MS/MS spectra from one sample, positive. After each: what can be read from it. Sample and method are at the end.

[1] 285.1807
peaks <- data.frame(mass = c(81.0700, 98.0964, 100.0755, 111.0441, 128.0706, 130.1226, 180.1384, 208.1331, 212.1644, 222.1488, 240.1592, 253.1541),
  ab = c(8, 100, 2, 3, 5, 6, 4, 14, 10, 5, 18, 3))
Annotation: Ion formula probably C14H25N2O4+. This ion alone may not settle the call. Observed at 312 s.

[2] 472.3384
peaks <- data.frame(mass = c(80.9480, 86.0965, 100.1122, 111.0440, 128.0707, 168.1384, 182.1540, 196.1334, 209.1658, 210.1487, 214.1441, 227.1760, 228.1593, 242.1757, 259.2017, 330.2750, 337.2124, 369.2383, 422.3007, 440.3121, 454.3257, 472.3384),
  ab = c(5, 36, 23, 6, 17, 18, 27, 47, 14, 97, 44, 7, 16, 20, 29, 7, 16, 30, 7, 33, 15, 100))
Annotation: C24H46N3O6+; most likely C24H45N3O6 as [M+H]+. No structure assigned. Observed at 321 s.

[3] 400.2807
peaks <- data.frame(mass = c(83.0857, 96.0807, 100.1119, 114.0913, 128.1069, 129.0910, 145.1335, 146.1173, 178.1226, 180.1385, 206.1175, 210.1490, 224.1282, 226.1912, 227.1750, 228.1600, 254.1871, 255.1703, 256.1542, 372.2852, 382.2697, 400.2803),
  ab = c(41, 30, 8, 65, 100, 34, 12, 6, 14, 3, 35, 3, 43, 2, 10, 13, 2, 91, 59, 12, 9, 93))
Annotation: C20H38N3O5+; most likely C20H37N3O5 as [M+H]+. No structure assigned. Observed at 322 s.

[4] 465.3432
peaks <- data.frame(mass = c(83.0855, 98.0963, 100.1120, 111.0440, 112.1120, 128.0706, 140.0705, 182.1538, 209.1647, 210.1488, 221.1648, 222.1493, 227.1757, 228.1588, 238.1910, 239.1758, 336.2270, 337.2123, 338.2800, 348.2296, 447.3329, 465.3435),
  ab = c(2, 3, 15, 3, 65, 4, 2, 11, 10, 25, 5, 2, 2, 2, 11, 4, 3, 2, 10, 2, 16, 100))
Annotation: The ion is C25H45N4O4+. Observed at 328 s.

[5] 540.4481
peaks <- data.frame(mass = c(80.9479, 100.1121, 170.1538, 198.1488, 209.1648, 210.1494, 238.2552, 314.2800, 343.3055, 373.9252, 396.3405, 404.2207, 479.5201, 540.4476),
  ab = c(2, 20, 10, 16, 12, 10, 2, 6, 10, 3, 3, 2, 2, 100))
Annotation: C29H58N5O4+; most likely C29H57N5O4 as [M+H]+. No structure assigned. Observed at 329 s.

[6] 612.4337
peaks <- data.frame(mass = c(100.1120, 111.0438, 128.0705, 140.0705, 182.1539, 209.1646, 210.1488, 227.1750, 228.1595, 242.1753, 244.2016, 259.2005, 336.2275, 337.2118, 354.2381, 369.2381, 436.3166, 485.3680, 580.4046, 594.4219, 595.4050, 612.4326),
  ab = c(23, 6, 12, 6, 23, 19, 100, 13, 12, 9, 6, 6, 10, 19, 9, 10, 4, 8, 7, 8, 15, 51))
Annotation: C31H58N5O7+; most likely C31H57N5O7 as [M+H]+. No structure assigned. Class: Fatty Acyls. Observed at 332 s.

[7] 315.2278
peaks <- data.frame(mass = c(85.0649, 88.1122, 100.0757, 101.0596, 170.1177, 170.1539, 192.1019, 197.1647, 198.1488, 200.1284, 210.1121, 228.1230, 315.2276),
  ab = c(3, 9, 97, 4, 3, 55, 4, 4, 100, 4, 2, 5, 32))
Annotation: C16H31N2O4+; most likely C16H30N2O4 as [M+H]+. No structure assigned. Observed at 339 s.
Ranked candidates for C16H30N2O4 [M+H]+: 11% CCCCCNC(=O)CCCCC(=O)NCCCCC(=O)O (in silico); 89% something else

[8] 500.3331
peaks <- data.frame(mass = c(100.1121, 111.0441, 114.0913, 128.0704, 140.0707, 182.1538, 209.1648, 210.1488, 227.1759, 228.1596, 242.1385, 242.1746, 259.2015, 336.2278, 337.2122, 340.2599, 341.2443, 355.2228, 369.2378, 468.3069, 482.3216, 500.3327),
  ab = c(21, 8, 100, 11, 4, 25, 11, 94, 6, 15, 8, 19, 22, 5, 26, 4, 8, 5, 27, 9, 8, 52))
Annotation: C25H46N3O7+; most likely C25H45N3O7 as [M+H]+. No structure assigned. Class: Fatty Acyls. Observed at 343 s.

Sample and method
MS platform: Q Exactive
Method: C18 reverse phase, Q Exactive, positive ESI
Run type: blank
Dataset: Lab ETNP 2017 and 2018
Accession: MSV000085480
